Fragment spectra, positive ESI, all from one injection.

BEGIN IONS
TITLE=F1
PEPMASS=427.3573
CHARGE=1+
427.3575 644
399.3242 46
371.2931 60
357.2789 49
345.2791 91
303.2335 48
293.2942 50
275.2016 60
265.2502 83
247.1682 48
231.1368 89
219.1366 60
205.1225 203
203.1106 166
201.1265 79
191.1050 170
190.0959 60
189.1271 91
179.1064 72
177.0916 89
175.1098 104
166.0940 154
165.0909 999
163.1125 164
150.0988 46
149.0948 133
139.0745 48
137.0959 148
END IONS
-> Ion formula C29H47O2+; adduct and structure open. Retention time: 9.7 min.
Fragment ions: 137.0959: C9H13O+ | 139.0745: C8H11O2+ | 149.0948: C10H13O+ | 163.1125: C11H15O+ | 165.0909: C10H13O2+ | 177.0916: C11H13O2+ | 179.1064: C11H15O2+ | 189.1271: C13H17O+ | 201.1265: C14H17O+ | 205.1225: C13H17O2+ | 219.1366: C14H19O2+ | 231.1368: C15H19O2+ | 247.1682: C16H23O2+ | 275.2016: C18H27O2+ | 303.2335: C20H31O2+ | 345.2791: C23H37O2+ | 357.2789: C24H37O2+ | 371.2931: C25H39O2+ | 399.3242: C27H43O2+ | 427.3575: C29H47O2+ precursor
Structure candidates for C29H46O2 [M+H]+, most likely first: 0.48 CC(C)=CCCC(C)=CCCC(C)CCCC1(C)CCc2c(C)c(O)c(C)c(C)c2O1 | 0.52 something else

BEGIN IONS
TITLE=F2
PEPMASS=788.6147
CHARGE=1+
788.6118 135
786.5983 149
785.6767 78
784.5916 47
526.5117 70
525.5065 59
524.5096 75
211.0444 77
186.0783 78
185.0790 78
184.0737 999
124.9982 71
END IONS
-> Level 3: PC 36:1 | C44H86NO8P | [M+H]+. Retention time: 10.7 min.
Fragment ions: 184.0737: C5H15NO4P+ | 788.6118: C44H87NO8P+ precursor

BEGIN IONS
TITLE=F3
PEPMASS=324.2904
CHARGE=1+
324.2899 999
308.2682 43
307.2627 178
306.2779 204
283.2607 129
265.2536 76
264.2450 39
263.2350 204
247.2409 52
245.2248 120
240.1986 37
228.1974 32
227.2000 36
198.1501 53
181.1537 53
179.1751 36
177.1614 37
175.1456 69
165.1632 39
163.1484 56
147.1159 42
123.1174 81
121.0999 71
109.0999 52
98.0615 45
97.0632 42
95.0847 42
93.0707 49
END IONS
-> Ion formula C20H38NO2+; adduct and structure open. Retention time: 8.1 min.
Fragment ions: 93.0707: C7H9+ | 95.0847: C7H11+ | 123.1174: C9H15+ | 147.1159: C11H15+ | 163.1484: C12H19+ | 165.1632: C12H21+ | 198.1501: C11H20NO2+ | 227.2000: C14H27O2+ | 245.2248: C18H29+ | 247.2409: C18H31+ | 263.2350: C18H31O+ | 265.2536: C18H33O+ | 306.2779: C20H36NO+ | 307.2627: C20H35O2+ | 324.2899: C20H38NO2+ precursor

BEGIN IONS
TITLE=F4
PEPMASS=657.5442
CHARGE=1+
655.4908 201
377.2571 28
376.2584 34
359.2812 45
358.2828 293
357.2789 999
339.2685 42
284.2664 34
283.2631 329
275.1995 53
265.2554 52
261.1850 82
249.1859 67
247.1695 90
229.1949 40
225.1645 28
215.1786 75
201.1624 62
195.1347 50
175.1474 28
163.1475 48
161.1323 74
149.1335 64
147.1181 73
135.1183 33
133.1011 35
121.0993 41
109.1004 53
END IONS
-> Ion C42H73O5+, likely [M+H]+ of C42H72O5; structure open. Retention time: 11.8 min.
Fragment ions: 109.1004: C8H13+ | 149.1335: C11H17+ | 161.1323: C12H17+ | 163.1475: C12H19+ | 201.1624: C15H21+ | 215.1786: C16H23+ | 247.1695: C16H23O2+ | 249.1859: C16H25O2+ | 261.1850: C17H25O2+ | 275.1995: C18H27O2+ | 283.2631: C18H35O2+ | 339.2685: C24H35O+ | 357.2789: C24H37O2+
Structure candidates for C42H72O5 [M+H]+, most likely first: 0.30 CCCCCCCCC=CCCCCCCCC(=O)OC1CCC2(C)C(CCC3C2CC(O)C2(C)C(C(C)CCC(=O)O)CCC32)C1 | 0.07 CCCCCCCCC=CCCCCCCCC(=O)OC1CCC2(C)C(C1)CC(O)C1C2CCC2(C)C(C(C)CCC(=O)O)CCC12 (in silico) | 0.63 something else

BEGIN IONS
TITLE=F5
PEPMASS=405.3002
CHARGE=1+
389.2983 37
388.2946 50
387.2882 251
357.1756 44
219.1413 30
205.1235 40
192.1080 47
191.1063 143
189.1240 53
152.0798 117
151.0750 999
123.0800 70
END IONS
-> Ion formula C25H41O4+; adduct and structure open. Retention time: 8.8 min.
Fragment ions: 123.0800: C8H11O+ | 151.0750: C9H11O2+ | 191.1063: C12H15O2+ | 205.1235: C13H17O2+ | 387.2882: C25H39O3+

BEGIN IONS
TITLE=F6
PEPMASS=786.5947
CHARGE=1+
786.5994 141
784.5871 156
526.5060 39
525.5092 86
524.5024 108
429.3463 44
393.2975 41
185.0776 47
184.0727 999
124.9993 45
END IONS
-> Ion formula C44H85NO8P+; adduct and structure open. Retention time: 10.4 min.
Fragment ions: 124.9993: C2H6O4P+ | 184.0727: C5H15NO4P+ | 393.2975: C24H41O4+ | 429.3463: C25H50O3P+ | 524.5024: C33H66NO3+ | 786.5994: C44H85NO8P+ precursor

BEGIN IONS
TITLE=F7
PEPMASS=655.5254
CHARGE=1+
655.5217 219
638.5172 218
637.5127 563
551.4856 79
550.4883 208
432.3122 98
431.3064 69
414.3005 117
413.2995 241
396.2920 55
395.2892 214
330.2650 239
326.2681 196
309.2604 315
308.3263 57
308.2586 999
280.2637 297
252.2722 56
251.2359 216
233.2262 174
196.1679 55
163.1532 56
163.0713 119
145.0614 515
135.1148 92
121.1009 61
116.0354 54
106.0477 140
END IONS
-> Ion C37H71N2O7+, likely [M+H]+ of C37H70N2O7; structure open. Retention time: 12.7 min.
Fragment ions: 121.1009: C9H13+ | 145.0614: C5H9N2O3+ | 163.0713: C5H11N2O4+ | 233.2262: C17H29+ | 251.2359: C17H31O+ | 280.2637: C18H34NO+ | 308.2586: C19H34NO2+ | 326.2681: C19H36NO3+ | 330.2650: C18H36NO4+ | 395.2892: C22H39N2O4+ | 413.2995: C22H41N2O5+ | 637.5127: C37H69N2O6+ | 655.5217: C37H71N2O7+ precursor
Structure candidates for C37H70N2O7 [M+H]+, most likely first: 0.49 CC(C)CCCCCCCCCCCC(=O)OC(CCCCCCCCCCCC(C)C)CC(=O)NCC(=O)NC(CO)C(=O)O | 0.05 NAGlySer 15:0/17:0, CCCCCCCCCCCCCCC(=O)OC(CCCCCCCC)CCCCCCCC(=O)NCC(=O)NC(CO)C(=O)O | 0.46 something else

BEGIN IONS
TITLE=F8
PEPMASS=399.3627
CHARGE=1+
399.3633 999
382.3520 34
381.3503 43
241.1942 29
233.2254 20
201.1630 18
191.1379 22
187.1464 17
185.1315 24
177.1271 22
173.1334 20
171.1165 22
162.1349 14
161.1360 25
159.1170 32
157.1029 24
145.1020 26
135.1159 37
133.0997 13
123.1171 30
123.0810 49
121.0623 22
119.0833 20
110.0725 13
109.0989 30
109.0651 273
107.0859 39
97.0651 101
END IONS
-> Ion formula C28H47O+; adduct and structure open. Retention time: 13.0 min.
Fragment ions: 97.0651: C6H9O+ | 107.0859: C8H11+ | 109.0651: C7H9O+ | 123.0810: C8H11O+ | 123.1171: C9H15+ | 135.1159: C10H15+ | 145.1020: C11H13+ | 159.1170: C12H15+ | 171.1165: C13H15+ | 173.1334: C13H17+ | 177.1271: C12H17O+ | 185.1315: C14H17+ | 201.1630: C15H21+ | 233.2254: C17H29+ | 241.1942: C18H25+ | 381.3503: C28H45+ | 399.3633: C28H47O+ precursor

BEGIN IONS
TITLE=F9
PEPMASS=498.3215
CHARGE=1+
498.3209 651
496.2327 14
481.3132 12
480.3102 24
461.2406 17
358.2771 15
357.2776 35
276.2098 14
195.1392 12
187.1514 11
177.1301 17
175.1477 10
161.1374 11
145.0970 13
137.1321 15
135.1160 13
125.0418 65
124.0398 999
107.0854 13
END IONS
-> Ion C30H44NO5+, likely [M+H]+ of C30H43NO5; structure open. Class: Steroids and steroid derivatives. Retention time: 7.8 min.
Fragment ions: 124.0398: C6H6NO2+ | 498.3209: C30H44NO5+ precursor
Structure candidates for C30H43NO5 [M+H]+, most likely first: 0.07 CC(CCC(=O)O)C1CCC2C3C(O)CC4CC(OC(=O)c5ccncc5)CCC4(C)C3CCC12C (in silico) | 0.05 CC(CCC(=O)O)C1CCC2C3C(O)CC4CC(OC(=O)c5cccnc5)CCC4(C)C3CCC12C (in silico) | 0.88 something else

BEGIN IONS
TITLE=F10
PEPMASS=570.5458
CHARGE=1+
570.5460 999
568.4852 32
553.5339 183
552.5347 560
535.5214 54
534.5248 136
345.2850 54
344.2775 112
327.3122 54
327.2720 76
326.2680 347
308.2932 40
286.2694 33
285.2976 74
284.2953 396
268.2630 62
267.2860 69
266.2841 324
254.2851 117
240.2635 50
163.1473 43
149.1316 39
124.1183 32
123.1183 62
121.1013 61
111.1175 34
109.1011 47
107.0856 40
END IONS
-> Ion C35H72NO4+, likely [M+H]+ of C35H71NO4; structure open. Retention time: 13.3 min.
Fragment ions: 107.0856: C8H11+ | 109.1011: C8H13+ | 111.1175: C8H15+ | 121.1013: C9H13+ | 149.1316: C11H17+ | 163.1473: C12H19+ | 254.2851: C17H36N+ | 266.2841: C18H36N+ | 268.2630: C17H34NO+ | 284.2953: C18H38NO+ | 308.2932: C20H38NO+ | 344.2775: C19H38NO4+ | 534.5248: C35H68NO2+ | 552.5347: C35H70NO3+ | 570.5460: C35H72NO4+ precursor

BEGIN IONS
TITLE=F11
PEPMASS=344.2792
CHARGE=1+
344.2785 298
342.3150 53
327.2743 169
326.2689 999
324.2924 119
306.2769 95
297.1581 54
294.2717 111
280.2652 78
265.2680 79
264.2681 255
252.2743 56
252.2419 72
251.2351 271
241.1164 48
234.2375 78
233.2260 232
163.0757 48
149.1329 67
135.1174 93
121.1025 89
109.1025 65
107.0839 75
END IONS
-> Ion formula C19H38NO4+; adduct and structure open. Retention time: 7.8 min.
Fragment ions: 135.1174: C10H15+ | 149.1329: C11H17+ | 163.0757: C10H11O2+ | 233.2260: C17H29+ | 251.2351: C17H31O+ | 264.2681: C18H34N+ | 280.2652: C18H34NO+ | 326.2689: C19H36NO3+ | 344.2785: C19H38NO4+ precursor

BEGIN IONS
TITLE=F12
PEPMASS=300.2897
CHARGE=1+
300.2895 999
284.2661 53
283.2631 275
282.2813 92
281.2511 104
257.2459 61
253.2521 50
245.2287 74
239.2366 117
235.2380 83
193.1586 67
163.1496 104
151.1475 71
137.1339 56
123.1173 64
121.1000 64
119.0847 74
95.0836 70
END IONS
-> Ion formula C18H38NO2+; adduct and structure open. Retention time: 8.5 min.
Fragment ions: 119.0847: C9H11+ | 121.1000: C9H13+ | 123.1173: C9H15+ | 151.1475: C11H19+ | 239.2366: C16H31O+ | 253.2521: C17H33O+ | 257.2459: C16H33O2+ | 283.2631: C18H35O2+ | 300.2895: C18H38NO2+ precursor

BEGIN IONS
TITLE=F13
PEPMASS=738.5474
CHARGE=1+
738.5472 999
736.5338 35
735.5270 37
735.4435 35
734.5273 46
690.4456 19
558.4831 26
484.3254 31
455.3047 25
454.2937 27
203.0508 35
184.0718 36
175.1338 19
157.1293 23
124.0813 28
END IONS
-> [M+H]+ of PC O-34:5, C42H76NO7P (rule-based lipid annotation). Retention time: 11.9 min.
Fragment ions: 175.1338: C9H19O3+ | 184.0718: C9H12O4+• | 454.2937: C21H45NO7P+ | 738.5472: C42H77NO7P+ precursor

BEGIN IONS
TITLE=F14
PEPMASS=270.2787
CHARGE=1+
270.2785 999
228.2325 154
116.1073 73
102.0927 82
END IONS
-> Ion C17H36NO+, likely [M+H]+ of C17H35NO; structure open. Retention time: 9.4 min.
Fragment ions: 116.1073: C6H14NO+ | 228.2325: C14H30NO+ | 270.2785: C17H36NO+ precursor
Structure candidates for C17H35NO [M+H]+, most likely first: 0.07 N-propyltetradecanamide, CCCCCCCCCCCCCC(=O)NCCC | 0.04 N,N-dimethylpentadecanamide, CCCCCCCCCCCCCCC(=O)N(C)C | 0.89 something else

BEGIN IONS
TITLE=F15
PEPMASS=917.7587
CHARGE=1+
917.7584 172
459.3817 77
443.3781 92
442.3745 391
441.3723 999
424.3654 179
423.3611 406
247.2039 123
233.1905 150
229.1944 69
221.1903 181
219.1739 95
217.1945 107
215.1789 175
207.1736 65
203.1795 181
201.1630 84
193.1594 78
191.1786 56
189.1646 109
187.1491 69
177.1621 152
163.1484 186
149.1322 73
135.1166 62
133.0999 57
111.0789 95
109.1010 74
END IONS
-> Ion formula C60H101O6+; adduct and structure open. Class: Prenol lipids. Retention time: 8.2 min.
Fragment ions: 109.1010: C8H13+ | 135.1166: C10H15+ | 149.1322: C11H17+ | 163.1484: C12H19+ | 187.1491: C14H19+ | 189.1646: C14H21+ | 191.1786: C14H23+ | 193.1594: C13H21O+ | 201.1630: C15H21+ | 203.1795: C15H23+ | 207.1736: C14H23O+ | 215.1789: C16H23+ | 217.1945: C16H25+ | 219.1739: C15H23O+ | 221.1903: C15H25O+ | 229.1944: C17H25+ | 233.1905: C16H25O+ | 247.2039: C17H27O+ | 423.3611: C30H47O+ | 441.3723: C30H49O2+ | 459.3817: C30H51O3+ | 917.7584: C60H101O6+ precursor

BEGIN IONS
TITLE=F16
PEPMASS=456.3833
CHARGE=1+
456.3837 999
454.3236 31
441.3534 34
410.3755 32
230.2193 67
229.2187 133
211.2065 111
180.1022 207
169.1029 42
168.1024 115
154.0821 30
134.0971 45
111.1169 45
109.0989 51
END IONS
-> Ion formula C30H50NO2+; adduct and structure open. Retention time: 8.9 min.
Fragment ions: 111.1169: C8H15+ | 134.0971: C9H12N+ | 168.1024: C9H14NO2+ | 180.1022: C10H14NO2+ | 211.2065: C14H27O+ | 410.3755: C29H48N+ | 456.3837: C30H50NO2+ precursor

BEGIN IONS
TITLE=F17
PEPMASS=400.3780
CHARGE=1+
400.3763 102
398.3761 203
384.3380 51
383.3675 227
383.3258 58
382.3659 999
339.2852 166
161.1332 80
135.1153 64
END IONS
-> Ion formula C24H50NO3+; adduct and structure open. Retention time: 9.7 min.
Fragment ions: 161.1332: C12H17+ | 382.3659: C24H48NO2+ | 400.3763: C24H50NO3+ precursor

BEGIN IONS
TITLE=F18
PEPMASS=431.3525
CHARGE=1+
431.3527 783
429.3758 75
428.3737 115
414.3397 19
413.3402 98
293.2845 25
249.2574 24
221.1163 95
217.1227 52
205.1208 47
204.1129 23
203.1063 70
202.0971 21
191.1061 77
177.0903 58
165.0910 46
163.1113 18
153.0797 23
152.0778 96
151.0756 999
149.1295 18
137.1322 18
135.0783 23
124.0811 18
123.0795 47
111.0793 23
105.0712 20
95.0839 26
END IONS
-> Ion formula C28H47O3+; adduct and structure open. Retention time: 8.6 min.
Fragment ions: 123.0795: C8H11O+ | 151.0756: C9H11O2+ | 165.0910: C10H13O2+ | 177.0903: C11H13O2+ | 191.1061: C12H15O2+ | 203.1063: C13H15O2+ | 205.1208: C13H17O2+ | 217.1227: C14H17O2+ | 221.1163: C13H17O3+ | 413.3402: C28H45O2+ | 431.3527: C28H47O3+ precursor

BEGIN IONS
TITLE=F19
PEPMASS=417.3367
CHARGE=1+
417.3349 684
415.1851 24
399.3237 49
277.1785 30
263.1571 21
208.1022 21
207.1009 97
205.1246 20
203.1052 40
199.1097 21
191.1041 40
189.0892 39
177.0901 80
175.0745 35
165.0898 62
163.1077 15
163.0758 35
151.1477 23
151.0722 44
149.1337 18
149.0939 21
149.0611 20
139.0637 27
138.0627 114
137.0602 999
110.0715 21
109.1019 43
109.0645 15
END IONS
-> Best ion formula, uncertain: C27H45O3+. Retention time: 8.1 min.
Fragment ions: 109.1019: C8H13+ | 137.0602: C8H9O2+ | 165.0898: C10H13O2+ | 177.0901: C11H13O2+ | 203.1052: C13H15O2+ | 207.1009: C12H15O3+ | 399.3237: C27H43O2+ | 417.3349: C27H45O3+ precursor

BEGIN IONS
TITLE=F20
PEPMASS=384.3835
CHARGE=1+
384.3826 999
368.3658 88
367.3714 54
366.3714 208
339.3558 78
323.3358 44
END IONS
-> Ion formula C24H50NO2+; adduct and structure open. Retention time: 11.6 min.
Fragment ions: 366.3714: C24H48NO+ | 384.3826: C24H50NO2+ precursor
Structure candidates for C24H49NO2 [M+H]+, most likely first: 0.33 NAE 22:0, CCCCCCCCCCCCCCCCCCCCCC(=O)NCCO | 0.04 8-(hexadecylamino)octanoic acid, CCCCCCCCCCCCCCCCNCCCCCCCC(=O)O | 0.63 something else

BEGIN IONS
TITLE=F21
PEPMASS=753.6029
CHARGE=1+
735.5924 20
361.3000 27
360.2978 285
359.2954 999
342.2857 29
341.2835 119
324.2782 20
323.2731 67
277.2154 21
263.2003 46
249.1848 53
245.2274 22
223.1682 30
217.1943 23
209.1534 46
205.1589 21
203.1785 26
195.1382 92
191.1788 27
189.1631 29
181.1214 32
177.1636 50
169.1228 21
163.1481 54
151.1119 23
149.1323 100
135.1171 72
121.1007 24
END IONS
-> Ion formula C48H81O6+; adduct and structure open. Retention time: 7.7 min.
Fragment ions: 135.1171: C10H15+ | 149.1323: C11H17+ | 163.1481: C12H19+ | 177.1636: C13H21+ | 195.1382: C12H19O2+ | 209.1534: C13H21O2+ | 249.1848: C16H25O2+ | 263.2003: C17H27O2+ | 323.2731: C24H35+ | 341.2835: C24H37O+ | 359.2954: C24H39O2+

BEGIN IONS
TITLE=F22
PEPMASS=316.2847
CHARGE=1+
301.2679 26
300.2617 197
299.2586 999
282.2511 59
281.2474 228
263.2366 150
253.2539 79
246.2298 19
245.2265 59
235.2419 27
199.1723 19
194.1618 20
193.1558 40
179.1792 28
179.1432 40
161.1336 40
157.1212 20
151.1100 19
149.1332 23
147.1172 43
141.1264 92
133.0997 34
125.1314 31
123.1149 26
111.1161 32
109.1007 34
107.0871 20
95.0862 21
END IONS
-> Ion C18H38NO3+, likely [M+NH4]+ of C18H34O3; structure open. Retention time: 8.4 min.
Fragment ions: 141.1264: C9H17O+ | 147.1172: C11H15+ | 245.2265: C18H29+ | 253.2539: C17H33O+ | 263.2366: C18H31O+ | 281.2474: C18H33O2+ | 299.2586: C18H35O3+
Structure candidates for C18H34O3 [M+NH4]+, most likely first: 0.28 10-Oxooctadecanoic acid, CCCCCCCCC(=O)CCCCCCCCC(=O)O | 0.05 FA 18:1+1O, CCCCCCCCC1OC1CCCCCCCC(=O)O | 0.67 something else

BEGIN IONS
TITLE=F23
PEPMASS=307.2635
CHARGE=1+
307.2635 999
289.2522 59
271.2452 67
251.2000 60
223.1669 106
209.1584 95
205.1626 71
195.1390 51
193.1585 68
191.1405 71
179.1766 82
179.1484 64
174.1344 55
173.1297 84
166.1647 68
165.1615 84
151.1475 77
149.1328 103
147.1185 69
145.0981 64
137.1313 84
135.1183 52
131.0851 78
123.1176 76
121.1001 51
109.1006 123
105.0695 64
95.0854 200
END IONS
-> Ion formula C20H35O2+; adduct and structure open. Retention time: 9.8 min.
Fragment ions: 95.0854: C7H11+ | 105.0695: C8H9+ | 109.1006: C8H13+ | 121.1001: C9H13+ | 123.1176: C9H15+ | 131.0851: C10H11+ | 137.1313: C10H17+ | 149.1328: C11H17+ | 151.1475: C11H19+ | 193.1585: C13H21O+ | 195.1390: C12H19O2+ | 251.2000: C16H27O2+ | 289.2522: C20H33O+ | 307.2635: C20H35O2+ precursor

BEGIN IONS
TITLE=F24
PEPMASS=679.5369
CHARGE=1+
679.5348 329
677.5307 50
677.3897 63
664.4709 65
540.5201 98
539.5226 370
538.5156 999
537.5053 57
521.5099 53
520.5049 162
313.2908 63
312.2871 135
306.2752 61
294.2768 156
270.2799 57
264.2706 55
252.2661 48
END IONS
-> Ion C36H76N2O7P+, likely [M+H]+ of C36H75N2O7P; structure open. Class: Organic phosphoric acids and derivatives. Retention time: 10.9 min.
Fragment ions: 270.2799: C17H36NO+ | 520.5049: C34H66NO2+ | 538.5156: C34H68NO3+

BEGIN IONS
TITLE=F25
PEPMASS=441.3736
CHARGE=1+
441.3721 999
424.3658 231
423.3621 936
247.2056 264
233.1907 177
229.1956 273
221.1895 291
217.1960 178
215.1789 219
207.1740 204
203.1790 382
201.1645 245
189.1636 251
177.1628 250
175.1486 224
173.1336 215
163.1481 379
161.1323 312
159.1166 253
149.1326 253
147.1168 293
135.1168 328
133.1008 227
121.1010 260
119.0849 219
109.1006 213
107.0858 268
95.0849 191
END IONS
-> Tentative: Soyaspongenol C (C30H48O2, [M+H]+), CC1(C)C=CC2(C)CCC3(C)C(=CCC4C5(C)CCC(O)C(C)(CO)C5CCC43C)C2C1, or a close isomer. Retention time: 8.2 min.
Fragment ions: 95.0849: C7H11+ | 107.0858: C8H11+ | 109.1006: C8H13+ | 119.0849: C9H11+ | 121.1010: C9H13+ | 133.1008: C10H13+ | 135.1168: C10H15+ | 147.1168: C11H15+ | 149.1326: C11H17+ | 159.1166: C12H15+ | 161.1323: C12H17+ | 163.1481: C12H19+ | 173.1336: C13H17+ | 175.1486: C13H19+ | 177.1628: C13H21+ | 189.1636: C14H21+ | 201.1645: C15H21+ | 203.1790: C15H23+ | 215.1789: C16H23+ | 217.1960: C16H25+ | 221.1895: C15H25O+ | 229.1956: C17H25+ | 233.1907: C16H25O+ | 247.2056: C17H27O+ | 423.3621: C30H47O+ | 441.3721: C30H49O2+ precursor

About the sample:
Organism: Homo sapiens
Instrument: maXis
Study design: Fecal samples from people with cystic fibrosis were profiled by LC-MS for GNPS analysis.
Clinical group: cystic fibrosis
Material: feces
Data set: CF Fecal study
Keywords: cystic fibrosis, fecal
Accession: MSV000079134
